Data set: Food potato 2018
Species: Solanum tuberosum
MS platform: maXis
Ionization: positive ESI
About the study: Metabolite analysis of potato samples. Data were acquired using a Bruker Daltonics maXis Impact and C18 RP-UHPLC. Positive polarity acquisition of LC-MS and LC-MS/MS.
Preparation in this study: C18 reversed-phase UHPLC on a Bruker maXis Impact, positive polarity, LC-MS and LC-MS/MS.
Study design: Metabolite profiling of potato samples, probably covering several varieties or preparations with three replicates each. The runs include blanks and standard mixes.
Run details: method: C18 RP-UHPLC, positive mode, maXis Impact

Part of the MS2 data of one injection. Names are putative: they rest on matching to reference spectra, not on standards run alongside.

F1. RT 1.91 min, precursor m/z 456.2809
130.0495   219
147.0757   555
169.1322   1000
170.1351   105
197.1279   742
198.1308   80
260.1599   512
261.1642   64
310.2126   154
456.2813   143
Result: Fragment formulas: 197.1279 C10H17N2O2+, 169.1322 C9H17N2O+. C21H38N5O6+; most likely C21H37N5O6 as [M+H]+. No structure assigned. Class: Polypeptides.
Candidates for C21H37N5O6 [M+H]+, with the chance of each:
  CC(C)CC(NC(=O)C(NC(=O)C1CCCN1)C(C)C)C(=O)NC(CCC(N)=O)C(=O)O (in silico): 14%
  CCC(C)C(NC(=O)C(NC(=O)C1CCCN1)C(C)C)C(=O)NC(CCC(N)=O)C(=O)O (in silico): 7%
  none of these: 79%

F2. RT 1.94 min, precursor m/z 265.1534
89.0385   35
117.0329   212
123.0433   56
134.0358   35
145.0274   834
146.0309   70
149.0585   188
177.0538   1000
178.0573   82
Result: Assigned ions: 177.0538 C10H9O3+, 149.0585 C9H9O2+, 145.0274 C9H5O2+, 117.0329 C8H5O+, 89.0385 C7H5+. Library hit: Feruloylputrescine; C14H20N2O3; [M+H]+; COc1cc(C=CC(=O)NCCCCN)ccc1O. Belongs to Phenylpropanoids and polyketides / Cinnamic acids and derivatives.

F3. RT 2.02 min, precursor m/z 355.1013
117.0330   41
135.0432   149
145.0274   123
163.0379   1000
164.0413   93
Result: Assigned ions: 163.0379 C9H7O3+, 145.0274 C9H5O2+, 135.0432 C8H7O2+, 117.0330 C8H5O+. [M+H]+ of Chlorogenic Acid (C16H18O9); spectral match. O=C(C=Cc1ccc(O)c(O)c1)OC1CC(O)(C(=O)O)CC(O)C1O The isomer Cryptochlorogenic acid (O=C(C=Cc1ccc(O)c(O)c1)OC1C(O)CC(O)(C(=O)O)CC1O) fits about as well. (Organic oxygen compounds / Organooxygen compounds)

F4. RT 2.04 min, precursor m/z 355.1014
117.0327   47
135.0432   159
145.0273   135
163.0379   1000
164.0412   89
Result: Fragments: 163.0379 C9H7O3+, 135.0432 C8H7O2+. Chlorogenic Acid, C16H18O9, [M+H]+, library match (level 2). SMILES c1c(C=CC(=O)OC2CC(O)(C(=O)O)CC(O)C2O)ccc(O)c1O Alternative with the same formula: Cryptochlorogenic acid (O=C(C=Cc1ccc(O)c(O)c1)OC1C(O)CC(O)(C(=O)O)CC1O). Class: Organic oxygen compounds / Organooxygen compounds.

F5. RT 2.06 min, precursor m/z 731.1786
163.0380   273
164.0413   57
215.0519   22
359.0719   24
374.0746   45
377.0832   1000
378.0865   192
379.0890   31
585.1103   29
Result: Ion formula C32H36NaO18+; adduct and structure open. Class: Organooxygen compounds.

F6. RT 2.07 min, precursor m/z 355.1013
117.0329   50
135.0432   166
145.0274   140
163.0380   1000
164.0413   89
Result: Main product ions: 163.0380 C9H7O3+, 145.0274 C9H5O2+, 135.0432 C8H7O2+, 117.0329 C8H5O+. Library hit: Chlorogenic Acid; C16H18O9; [M+H]+; O=C(C=Cc1ccc(O)c(O)c1)OC1CC(O)(C(=O)O)CC(O)C1O. The isomer Cryptochlorogenic acid (O=C(C=Cc1ccc(O)c(O)c1)OC1C(O)CC(O)(C(=O)O)CC1O) fits about as well. Class: Organooxygen compounds.

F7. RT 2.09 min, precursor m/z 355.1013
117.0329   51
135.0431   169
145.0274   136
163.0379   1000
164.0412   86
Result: Diagnostic: 163.0379 caffeoyl acylium. Chlorogenic Acid, C16H18O9, [M+H]+, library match (level 2). SMILES O=C(C=Cc1ccc(O)c(O)c1)OC1CC(O)(C(=O)O)CC(O)C1O The isomer Cryptochlorogenic acid (O=C(C=Cc1ccc(O)c(O)c1)OC1C(O)CC(O)(C(=O)O)CC1O) fits about as well. (Organic oxygen compounds > Organooxygen compounds)

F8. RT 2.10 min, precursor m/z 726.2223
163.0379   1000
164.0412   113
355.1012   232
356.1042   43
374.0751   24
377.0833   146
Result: Fragment formulas: 355.1012 C16H19O9+, 163.0379 C9H7O3+. C32H40NO18+; most likely C32H36O18 as [M+NH4]+. No structure assigned. Class: Organooxygen compounds.

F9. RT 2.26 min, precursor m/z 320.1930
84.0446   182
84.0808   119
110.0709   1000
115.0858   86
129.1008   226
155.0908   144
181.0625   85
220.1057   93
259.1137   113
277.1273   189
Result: Ion formula C15H27N3NaO3+; adduct and structure open. Another ion of the same compound would help confirm this.

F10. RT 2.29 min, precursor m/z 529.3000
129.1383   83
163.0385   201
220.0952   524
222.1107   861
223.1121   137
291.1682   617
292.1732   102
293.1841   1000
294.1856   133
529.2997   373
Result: Fragment formulas: 293.1841 C16H25N2O3+, 222.1107 C12H16NO3+, 220.0952 C12H14NO3+. C28H41N4O6+; most likely C28H40N4O6 as [M+H]+. No structure assigned. Class: Phenols.

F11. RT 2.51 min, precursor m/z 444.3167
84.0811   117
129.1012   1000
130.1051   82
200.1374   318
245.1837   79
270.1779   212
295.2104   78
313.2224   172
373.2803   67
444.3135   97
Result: Peaks explained: 313.2224 C15H29N4O3+, 295.2104 C15H27N4O2+, 200.1374 C9H18N3O2+, 84.0811 C5H10N+. C21H42N5O5+; most likely C21H41N5O5 as [M+H]+. No structure assigned. Class: Polypeptides.

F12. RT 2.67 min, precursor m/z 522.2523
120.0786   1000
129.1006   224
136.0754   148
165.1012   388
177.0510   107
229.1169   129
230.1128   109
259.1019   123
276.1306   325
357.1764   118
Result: Peaks explained: 259.1019 C9H15N4O5+, 229.1169 C10H17N2O4+, 165.1012 C9H13N2O+, 136.0754 C8H10NO+. C24H36N5O8+; most likely C24H35N5O8 as [M+H]+. No structure assigned.
Candidates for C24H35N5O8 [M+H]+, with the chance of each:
  CC(C)C(NC(=O)C(CCC(=O)O)NC(=O)C(CCC(N)=O)NC(=O)C(N)Cc1ccccc1)C(=O)O (in silico): 21%
  none of these: 79%

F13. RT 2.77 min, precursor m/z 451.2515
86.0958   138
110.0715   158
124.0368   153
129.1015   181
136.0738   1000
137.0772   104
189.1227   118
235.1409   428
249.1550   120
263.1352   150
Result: Assigned ions: 263.1352 C9H19N4O5+, 249.1550 C9H21N4O4+, 110.0715 C5H8N3+, 86.0958 C5H12N+. C22H35N4O6+; most likely C22H34N4O6 as [M+H]+. No structure assigned. Class: Polypeptides.

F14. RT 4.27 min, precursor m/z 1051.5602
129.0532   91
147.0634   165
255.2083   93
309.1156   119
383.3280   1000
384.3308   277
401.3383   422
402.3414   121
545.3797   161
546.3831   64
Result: Fragments: 401.3383 C27H45O2+, 383.3280 C27H43O+, 309.1156 C12H21O9+, 147.0634 C6H11O4+. Ion formula C51H87O22+; adduct and structure open. Class: Steroids and steroid derivatives.

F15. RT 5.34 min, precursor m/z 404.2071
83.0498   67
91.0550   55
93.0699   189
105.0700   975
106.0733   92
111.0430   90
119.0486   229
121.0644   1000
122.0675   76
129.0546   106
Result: Assigned ions: 121.0644 C8H9O+, 119.0486 C8H7O+, 105.0700 C8H9+, 93.0699 C7H9+. C22H30NO6+; most likely C22H26O6 as [M+NH4]+. No structure assigned.
Candidates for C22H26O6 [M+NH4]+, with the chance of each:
  Cc1ccc(C2OC3COC(c4ccc(C)cc4)OC3C(C(O)CO)O2)cc1: 47%
  Cc1ccc(C2OCC(C(O)C(O)C3COC(c4ccc(C)cc4)O3)O2)cc1: 9%
  Cc1ccccc1C1OC2COC(c3ccccc3C)OC2C(C(O)CO)O1: 4%
  Cc1ccc(C2OCC(C3OC(c4ccc(C)cc4)OC3C(O)CO)O2)cc1: 3%
  none of these: 37%
